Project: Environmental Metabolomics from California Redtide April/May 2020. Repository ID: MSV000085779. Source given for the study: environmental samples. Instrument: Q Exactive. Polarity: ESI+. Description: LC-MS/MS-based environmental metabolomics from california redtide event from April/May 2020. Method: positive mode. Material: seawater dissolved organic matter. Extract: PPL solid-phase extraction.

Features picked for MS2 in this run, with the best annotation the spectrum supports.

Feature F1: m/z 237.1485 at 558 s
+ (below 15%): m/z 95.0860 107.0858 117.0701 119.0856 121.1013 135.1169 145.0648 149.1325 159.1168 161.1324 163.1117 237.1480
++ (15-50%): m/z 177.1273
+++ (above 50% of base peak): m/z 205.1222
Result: C14H21O3+; most likely C14H20O3 as [M+H]+. No structure assigned. (p = 0.90).
Peak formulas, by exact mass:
  m/z 237.1480 C14H21O3+ precursor
  m/z 205.1222 C13H17O2+ (CH4O lost)
  m/z 177.1273 C12H17O+ (C2H4O2 lost)
  m/z 163.1117 C11H15O+ (C3H6O2 lost)
  m/z 161.1324 C12H17+ (C2H4O3 lost)
  m/z 159.1168 C12H15+ (C2H6O3 lost)
  m/z 149.1325 C11H17+ (C3H4O3 lost)
  m/z 135.1169 C10H15+ (C4H6O3 lost)
  m/z 119.0856 C9H11+ (C5H10O3 lost)
  m/z 117.0701 C9H9+ (C5H12O3 lost)
  m/z 107.0858 C8H11+ (C6H10O3 lost)
  m/z 95.0860 C7H11+ (C7H10O3 lost)

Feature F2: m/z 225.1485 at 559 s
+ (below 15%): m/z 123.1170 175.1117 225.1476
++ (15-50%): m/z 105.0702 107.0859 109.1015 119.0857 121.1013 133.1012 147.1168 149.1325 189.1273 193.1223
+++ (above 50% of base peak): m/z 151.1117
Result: C13H21O3+; most likely C13H20O3 as [M+H]+. No structure assigned. (p = 0.92).
Structure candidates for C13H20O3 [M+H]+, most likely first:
  Methyl jasmonate, CCC=CCC1C(=O)CCC1CC(=O)OC, p=0.42
  something else, p=0.58
Peak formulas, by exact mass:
  m/z 225.1476 C13H21O3+ precursor
  m/z 193.1223 C12H17O2+ (CH4O lost)
  m/z 189.1273 C13H17O+ (2 H2O lost)
  m/z 175.1117 C12H15O+ (CH6O2 lost)
  m/z 151.1117 C10H15O+ (C3H6O2 lost)
  m/z 149.1325 C11H17+ (C2H4O3 lost)
  m/z 147.1168 C11H15+ (C2H6O3 lost)
  m/z 123.1170 C9H15+ (C4H6O3 lost)
  m/z 119.0857 C9H11+ (C4H10O3 lost)
  m/z 109.1015 C8H13+ (C5H8O3 lost)
  m/z 107.0859 C8H11+ (C5H10O3 lost)
  m/z 105.0702 C8H9+ (C5H12O3 lost)

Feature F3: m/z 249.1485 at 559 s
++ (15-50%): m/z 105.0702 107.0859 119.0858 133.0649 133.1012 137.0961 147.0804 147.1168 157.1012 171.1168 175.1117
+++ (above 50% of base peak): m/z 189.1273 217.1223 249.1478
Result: The ion is C15H21O3+. (p = 1.00).
Peak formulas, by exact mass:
  m/z 249.1478 C15H21O3+ precursor
  m/z 217.1223 C14H17O2+ (CH4O lost)
  m/z 189.1273 C13H17O+ (C2H4O2 lost)
  m/z 175.1117 C12H15O+ (C3H6O2 lost)
  m/z 171.1168 C13H15+ (C2H6O3 lost)
  m/z 157.1012 C12H13+ (C3H8O3 lost)
  m/z 147.1168 C11H15+ (C4H6O3 lost)
  m/z 147.0804 C10H11O+ (C5H10O2 lost)
  m/z 137.0961 C9H13O+ (C6H8O2 lost)
  m/z 133.0649 C9H9O+ (C6H12O2 lost)
  m/z 119.0858 C9H11+ (C6H10O3 lost)
  m/z 107.0859 C8H11+ (C7H10O3 lost)
  m/z 105.0702 C8H9+ (C7H12O3 lost)

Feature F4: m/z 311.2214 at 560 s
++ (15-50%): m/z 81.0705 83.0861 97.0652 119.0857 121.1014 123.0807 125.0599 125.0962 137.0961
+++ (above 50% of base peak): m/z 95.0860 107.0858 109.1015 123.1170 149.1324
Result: The ion is C18H31O4+. (p = 1.00).
Peak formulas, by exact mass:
  m/z 149.1324 C11H17+ (C7H14O4 lost)
  m/z 137.0961 C9H13O+ (C9H18O3 lost)
  m/z 125.0962 C8H13O+ (C10H18O3 lost)
  m/z 125.0599 C7H9O2+ (C11H22O2 lost)
  m/z 123.1170 C9H15+ (C9H16O4 lost)
  m/z 119.0857 C9H11+ (C9H20O4 lost)
  m/z 109.1015 C8H13+
  m/z 107.0858 C8H11+
  m/z 97.0652 C6H9O+
  m/z 95.0860 C7H11+
  m/z 83.0861 C6H11+
  m/z 81.0705 C6H9+

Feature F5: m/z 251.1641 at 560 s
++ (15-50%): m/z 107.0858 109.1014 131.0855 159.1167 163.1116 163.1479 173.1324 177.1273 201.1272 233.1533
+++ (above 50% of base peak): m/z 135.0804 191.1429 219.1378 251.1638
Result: C15H23O3+; most likely C15H22O3 as [M+H]+. No structure assigned. (p = 0.97).
Peak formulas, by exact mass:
  m/z 251.1638 C15H23O3+ precursor
  m/z 233.1533 C15H21O2+ (H2O lost)
  m/z 219.1378 C14H19O2+ (CH4O lost)
  m/z 201.1272 C14H17O+ (CH6O2 lost)
  m/z 191.1429 C13H19O+ (C2H4O2 lost)
  m/z 177.1273 C12H17O+ (C3H6O2 lost)
  m/z 173.1324 C13H17+ (C2H6O3 lost)
  m/z 163.1479 C12H19+ (C3H4O3 lost)
  m/z 163.1116 C11H15O+ (C4H8O2 lost)
  m/z 159.1167 C12H15+ (C3H8O3 lost)
  m/z 135.0804 C9H11O+ (C6H12O2 lost)
  m/z 131.0855 C10H11+ (C5H12O3 lost)
  m/z 109.1014 C8H13+ (C7H10O3 lost)
  m/z 107.0858 C8H11+ (C7H12O3 lost)

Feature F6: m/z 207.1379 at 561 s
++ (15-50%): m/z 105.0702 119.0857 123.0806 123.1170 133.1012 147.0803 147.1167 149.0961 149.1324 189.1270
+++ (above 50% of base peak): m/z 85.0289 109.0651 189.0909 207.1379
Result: The ion is C13H19O2+. (p = 1.00).
Peak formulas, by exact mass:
  m/z 207.1379 C13H19O2+ precursor
  m/z 189.1270 C13H17O+ (H2O lost)
  m/z 149.1324 C11H17+ (C2H2O2 lost)
  m/z 149.0961 C10H13O+ (C3H6O lost)
  m/z 147.1167 C11H15+ (C2H4O2 lost)
  m/z 147.0803 C10H11O+ (C3H8O lost)
  m/z 123.1170 C9H15+ (C4H4O2 lost)
  m/z 119.0857 C9H11+ (C4H8O2 lost)
  m/z 109.0651 C7H9O+ (C6H10O lost)
  m/z 105.0702 C8H9+ (C5H10O2 lost)
  m/z 85.0289 C4H5O2+ (C9H14 lost)

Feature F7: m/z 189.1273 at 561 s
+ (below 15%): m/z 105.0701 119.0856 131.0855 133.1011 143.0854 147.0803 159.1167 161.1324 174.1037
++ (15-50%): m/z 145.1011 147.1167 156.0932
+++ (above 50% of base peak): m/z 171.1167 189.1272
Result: The ion is C13H17O+. (p = 1.00).
Peak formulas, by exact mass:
  m/z 189.1272 C13H17O+ precursor
  m/z 174.1037 C12H14O+•
  m/z 171.1167 C13H15+ (H2O lost)
  m/z 161.1324 C12H17+ (CO lost)
  m/z 159.1167 C12H15+ (CH2O lost)
  m/z 156.0932 C12H12+•
  m/z 147.1167 C11H15+ (C2H2O lost)
  m/z 147.0803 C10H11O+ (C3H6 lost)
  m/z 145.1011 C11H13+ (C2H4O lost)
  m/z 143.0854 C11H11+ (C2H6O lost)
  m/z 131.0855 C10H11+ (C3H6O lost)
  m/z 119.0856 C9H11+ (C4H6O lost)
  m/z 105.0701 C8H9+ (C5H8O lost)

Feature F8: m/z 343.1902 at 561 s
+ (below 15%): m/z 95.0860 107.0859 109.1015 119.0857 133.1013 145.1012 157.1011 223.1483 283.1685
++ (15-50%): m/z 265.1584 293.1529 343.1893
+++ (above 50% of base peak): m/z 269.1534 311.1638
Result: The ion is C21H27O4+. (p = 1.00).
Peak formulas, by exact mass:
  m/z 343.1893 C21H27O4+ precursor
  m/z 311.1638 C20H23O3+ (CH4O lost)
  m/z 269.1534 C18H21O2+ (C3H6O2 lost)
  m/z 265.1584 C19H21O+ (C2H6O3 lost)
  m/z 223.1483 C17H19+ (C4H8O4 lost)
  m/z 157.1011 C12H13+ (C9H14O4 lost)
  m/z 145.1012 C11H13+ (C10H14O4 lost)
  m/z 119.0857 C9H11+
  m/z 109.1015 C8H13+
  m/z 107.0859 C8H11+
  m/z 95.0860 C7H11+

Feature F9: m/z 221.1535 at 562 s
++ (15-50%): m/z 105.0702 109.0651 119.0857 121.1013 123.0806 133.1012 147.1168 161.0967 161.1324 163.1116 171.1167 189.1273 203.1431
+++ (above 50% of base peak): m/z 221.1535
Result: The ion is C14H21O2+. (p = 1.00).
Peak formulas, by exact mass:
  m/z 221.1535 C14H21O2+ precursor
  m/z 203.1431 C14H19O+ (H2O lost)
  m/z 189.1273 C13H17O+ (CH4O lost)
  m/z 171.1167 C13H15+ (CH6O2 lost)
  m/z 163.1116 C11H15O+ (C3H6O lost)
  m/z 161.1324 C12H17+ (C2H4O2 lost)
  m/z 161.0967 C11H13O+ (C3H8O lost)
  m/z 147.1168 C11H15+ (C3H6O2 lost)
  m/z 119.0857 C9H11+ (C5H10O2 lost)
  m/z 109.0651 C7H9O+ (C7H12O lost)
  m/z 105.0702 C8H9+ (C6H12O2 lost)

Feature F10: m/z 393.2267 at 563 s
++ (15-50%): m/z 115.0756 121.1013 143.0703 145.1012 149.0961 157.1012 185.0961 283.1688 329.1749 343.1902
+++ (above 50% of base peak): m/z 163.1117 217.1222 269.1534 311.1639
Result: The ion is C22H33O6+. (p = 0.99).
Peak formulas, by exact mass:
  m/z 343.1902 C21H27O4+ (CH6O2 lost)
  m/z 329.1749 C20H25O4+ (C2H8O2 lost)
  m/z 311.1639 C20H23O3+ (C2H10O3 lost)
  m/z 283.1688 C19H23O2+ (C3H10O4 lost)
  m/z 217.1222 C14H17O2+ (C8H16O4 lost)
  m/z 185.0961 C13H13O+
  m/z 163.1117 C11H15O+
  m/z 157.1012 C12H13+
  m/z 149.0961 C10H13O+
  m/z 145.1012 C11H13+
  m/z 143.0703 C7H11O3+
  m/z 115.0756 C6H11O2+

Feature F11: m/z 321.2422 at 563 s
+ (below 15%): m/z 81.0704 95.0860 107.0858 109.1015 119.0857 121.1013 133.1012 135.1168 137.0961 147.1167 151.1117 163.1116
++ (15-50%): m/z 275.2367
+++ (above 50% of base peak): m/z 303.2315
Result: C20H33O3+; most likely C20H32O3 as [M+H]+. No structure assigned. (p = 0.89).
Structure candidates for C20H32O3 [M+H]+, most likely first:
  12,15-Epoxy-13,14-dimethyloctadeca-12,14,16-trienoic acid, CC=Cc1oc(CCCCCCCCCCC(=O)O)c(C)c1C, p=0.42
  6-Oxocativic acid, CC1=CC(=O)C2C(C)(C)CCCC2(C)C1CCC(C)CC(=O)O, p=0.06
  something else, p=0.52
Peak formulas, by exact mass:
  m/z 303.2315 C20H31O2+ (H2O lost)
  m/z 275.2367 C19H31O+ (CH2O2 lost)
  m/z 163.1116 C11H15O+ (C9H18O2 lost)
  m/z 151.1117 C10H15O+ (C10H18O2 lost)
  m/z 147.1167 C11H15+ (C9H18O3 lost)
  m/z 137.0961 C9H13O+ (C11H20O2 lost)
  m/z 135.1168 C10H15+ (C10H18O3 lost)
  m/z 119.0857 C9H11+
  m/z 109.1015 C8H13+
  m/z 107.0858 C8H11+
  m/z 95.0860 C7H11+
  m/z 81.0704 C6H9+

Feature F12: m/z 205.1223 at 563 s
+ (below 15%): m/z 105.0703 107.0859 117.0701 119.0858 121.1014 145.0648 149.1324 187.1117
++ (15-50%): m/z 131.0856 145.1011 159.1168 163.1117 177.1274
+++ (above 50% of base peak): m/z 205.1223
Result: The ion is C13H17O2+. (p = 1.00).
Peak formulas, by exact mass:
  m/z 205.1223 C13H17O2+ precursor
  m/z 187.1117 C13H15O+ (H2O lost)
  m/z 177.1274 C12H17O+ (CO lost)
  m/z 163.1117 C11H15O+ (C2H2O lost)
  m/z 159.1168 C12H15+ (CH2O2 lost)
  m/z 149.1324 C11H17+ (C2O2 lost)
  m/z 145.1011 C11H13+ (C2H4O2 lost)
  m/z 145.0648 C10H9O+ (C3H8O lost)
  m/z 131.0856 C10H11+ (C3H6O2 lost)
  m/z 119.0858 C9H11+ (C4H6O2 lost)
  m/z 117.0701 C9H9+ (C4H8O2 lost)
  m/z 107.0859 C8H11+ (C5H6O2 lost)
  m/z 105.0703 C8H9+ (C5H8O2 lost)

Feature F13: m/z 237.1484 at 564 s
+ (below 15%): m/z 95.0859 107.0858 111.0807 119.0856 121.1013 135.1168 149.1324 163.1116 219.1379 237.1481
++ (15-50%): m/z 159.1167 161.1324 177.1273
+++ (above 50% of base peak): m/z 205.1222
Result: C14H21O3+; most likely C14H20O3 as [M+H]+. No structure assigned. (p = 0.90).
Peak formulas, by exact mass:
  m/z 237.1481 C14H21O3+ precursor
  m/z 219.1379 C14H19O2+ (H2O lost)
  m/z 205.1222 C13H17O2+ (CH4O lost)
  m/z 177.1273 C12H17O+ (C2H4O2 lost)
  m/z 163.1116 C11H15O+ (C3H6O2 lost)
  m/z 161.1324 C12H17+ (C2H4O3 lost)
  m/z 159.1167 C12H15+ (C2H6O3 lost)
  m/z 149.1324 C11H17+ (C3H4O3 lost)
  m/z 135.1168 C10H15+ (C4H6O3 lost)
  m/z 119.0856 C9H11+ (C5H10O3 lost)
  m/z 111.0807 C7H11O+ (C7H10O2 lost)
  m/z 107.0858 C8H11+ (C6H10O3 lost)
  m/z 95.0859 C7H11+ (C7H10O3 lost)

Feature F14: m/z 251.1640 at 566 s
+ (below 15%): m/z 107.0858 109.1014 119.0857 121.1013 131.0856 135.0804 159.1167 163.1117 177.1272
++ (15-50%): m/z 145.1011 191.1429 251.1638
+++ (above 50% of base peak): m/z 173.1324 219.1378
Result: C15H23O3+; most likely C15H22O3 as [M+H]+. No structure assigned. (p = 0.97).
Peak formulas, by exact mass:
  m/z 251.1638 C15H23O3+ precursor
  m/z 219.1378 C14H19O2+ (CH4O lost)
  m/z 191.1429 C13H19O+ (C2H4O2 lost)
  m/z 177.1272 C12H17O+ (C3H6O2 lost)
  m/z 173.1324 C13H17+ (C2H6O3 lost)
  m/z 163.1117 C11H15O+ (C4H8O2 lost)
  m/z 159.1167 C12H15+ (C3H8O3 lost)
  m/z 145.1011 C11H13+ (C4H10O3 lost)
  m/z 135.0804 C9H11O+ (C6H12O2 lost)
  m/z 131.0856 C10H11+ (C5H12O3 lost)
  m/z 119.0857 C9H11+ (C6H12O3 lost)
  m/z 109.1014 C8H13+ (C7H10O3 lost)
  m/z 107.0858 C8H11+ (C7H12O3 lost)

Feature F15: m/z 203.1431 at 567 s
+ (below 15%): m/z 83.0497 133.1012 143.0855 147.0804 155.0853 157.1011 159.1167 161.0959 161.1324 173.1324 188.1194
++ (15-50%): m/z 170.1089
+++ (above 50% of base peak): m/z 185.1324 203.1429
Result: The ion is C14H19O+. (p = 1.00).
Peak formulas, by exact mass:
  m/z 203.1429 C14H19O+ precursor
  m/z 185.1324 C14H17+ (H2O lost)
  m/z 173.1324 C13H17+ (CH2O lost)
  m/z 170.1089 C13H14+•
  m/z 161.1324 C12H17+ (C2H2O lost)
  m/z 161.0959 C11H13O+ (C3H6 lost)
  m/z 159.1167 C12H15+ (C2H4O lost)
  m/z 157.1011 C12H13+ (C2H6O lost)
  m/z 155.0853 C12H11+ (C2H8O lost)
  m/z 83.0497 C5H7O+ (C9H12 lost)

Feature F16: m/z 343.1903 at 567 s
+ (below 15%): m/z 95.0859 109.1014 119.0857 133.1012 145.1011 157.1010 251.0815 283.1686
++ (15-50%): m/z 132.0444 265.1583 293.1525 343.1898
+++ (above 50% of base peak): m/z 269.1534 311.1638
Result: The ion is C21H27O4+. (p = 1.00).
Peak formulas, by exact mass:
  m/z 343.1898 C21H27O4+ precursor
  m/z 311.1638 C20H23O3+ (CH4O lost)
  m/z 283.1686 C19H23O2+ (C2H4O2 lost)
  m/z 269.1534 C18H21O2+ (C3H6O2 lost)
  m/z 265.1583 C19H21O+ (C2H6O3 lost)
  m/z 157.1010 C12H13+ (C9H14O4 lost)
  m/z 145.1011 C11H13+ (C10H14O4 lost)
  m/z 119.0857 C9H11+
  m/z 109.1014 C8H13+
  m/z 95.0859 C7H11+

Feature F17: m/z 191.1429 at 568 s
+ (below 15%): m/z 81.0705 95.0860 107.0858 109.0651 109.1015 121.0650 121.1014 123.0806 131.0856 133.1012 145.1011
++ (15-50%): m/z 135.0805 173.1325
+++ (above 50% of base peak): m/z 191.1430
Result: The ion is C13H19O+. (p = 1.00).
Peak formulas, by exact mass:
  m/z 191.1430 C13H19O+ precursor
  m/z 173.1325 C13H17+ (H2O lost)
  m/z 145.1011 C11H13+ (C2H6O lost)
  m/z 135.0805 C9H11O+ (C4H8 lost)
  m/z 131.0856 C10H11+ (C3H8O lost)
  m/z 121.0650 C8H9O+ (C5H10 lost)
  m/z 109.1015 C8H13+ (C5H6O lost)
  m/z 109.0651 C7H9O+ (C6H10 lost)
  m/z 107.0858 C8H11+ (C5H8O lost)
  m/z 95.0860 C7H11+ (C6H8O lost)
  m/z 81.0705 C6H9+ (C7H10O lost)

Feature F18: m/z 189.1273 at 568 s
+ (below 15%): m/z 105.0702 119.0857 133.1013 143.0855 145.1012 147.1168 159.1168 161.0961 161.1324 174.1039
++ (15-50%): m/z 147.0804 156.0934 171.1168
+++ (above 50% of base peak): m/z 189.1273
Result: The ion is C13H17O+. (p = 1.00).
Peak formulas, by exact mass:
  m/z 189.1273 C13H17O+ precursor
  m/z 174.1039 C12H14O+•
  m/z 171.1168 C13H15+ (H2O lost)
  m/z 161.1324 C12H17+ (CO lost)
  m/z 161.0961 C11H13O+ (C2H4 lost)
  m/z 159.1168 C12H15+ (CH2O lost)
  m/z 156.0934 C12H12+•
  m/z 147.1168 C11H15+ (C2H2O lost)
  m/z 147.0804 C10H11O+ (C3H6 lost)
  m/z 145.1012 C11H13+ (C2H4O lost)
  m/z 143.0855 C11H11+ (C2H6O lost)
  m/z 119.0857 C9H11+ (C4H6O lost)
  m/z 105.0702 C8H9+ (C5H8O lost)

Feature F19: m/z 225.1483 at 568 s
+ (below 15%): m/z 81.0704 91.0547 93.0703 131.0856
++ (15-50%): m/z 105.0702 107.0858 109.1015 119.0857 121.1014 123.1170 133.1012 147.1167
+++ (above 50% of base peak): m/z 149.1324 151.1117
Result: C13H21O3+; most likely C13H20O3 as [M+H]+. No structure assigned. (p = 0.92).
Structure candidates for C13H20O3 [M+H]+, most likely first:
  Methyl jasmonate, CCC=CCC1C(=O)CCC1CC(=O)OC, p=0.42
  something else, p=0.58
Peak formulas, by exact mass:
  m/z 151.1117 C10H15O+ (C3H6O2 lost)
  m/z 149.1324 C11H17+ (C2H4O3 lost)
  m/z 147.1167 C11H15+ (C2H6O3 lost)
  m/z 131.0856 C10H11+ (C3H10O3 lost)
  m/z 123.1170 C9H15+ (C4H6O3 lost)
  m/z 119.0857 C9H11+ (C4H10O3 lost)
  m/z 109.1015 C8H13+ (C5H8O3 lost)
  m/z 107.0858 C8H11+ (C5H10O3 lost)
  m/z 105.0702 C8H9+ (C5H12O3 lost)
  m/z 93.0703 C7H9+ (C6H12O3 lost)
  m/z 91.0547 C7H7+ (C6H14O3 lost)
  m/z 81.0704 C6H9+ (C7H12O3 lost)

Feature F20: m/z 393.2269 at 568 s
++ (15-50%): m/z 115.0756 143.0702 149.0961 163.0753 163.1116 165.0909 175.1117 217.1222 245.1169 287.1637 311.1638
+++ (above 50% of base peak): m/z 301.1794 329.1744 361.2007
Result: The ion is C22H33O6+. (p = 0.97).
Peak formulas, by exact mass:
  m/z 361.2007 C21H29O5+ (CH4O lost)
  m/z 329.1744 C20H25O4+ (C2H8O2 lost)
  m/z 311.1638 C20H23O3+ (C2H10O3 lost)
  m/z 301.1794 C19H25O3+ (C3H8O3 lost)
  m/z 287.1637 C18H23O3+ (C4H10O3 lost)
  m/z 245.1169 C15H17O3+ (C7H16O3 lost)
  m/z 217.1222 C14H17O2+ (C8H16O4 lost)
  m/z 175.1117 C12H15O+
  m/z 165.0909 C10H13O2+
  m/z 163.1116 C11H15O+
  m/z 163.0753 C10H11O2+
  m/z 149.0961 C10H13O+
  m/z 143.0702 C7H11O3+
  m/z 115.0756 C6H11O2+
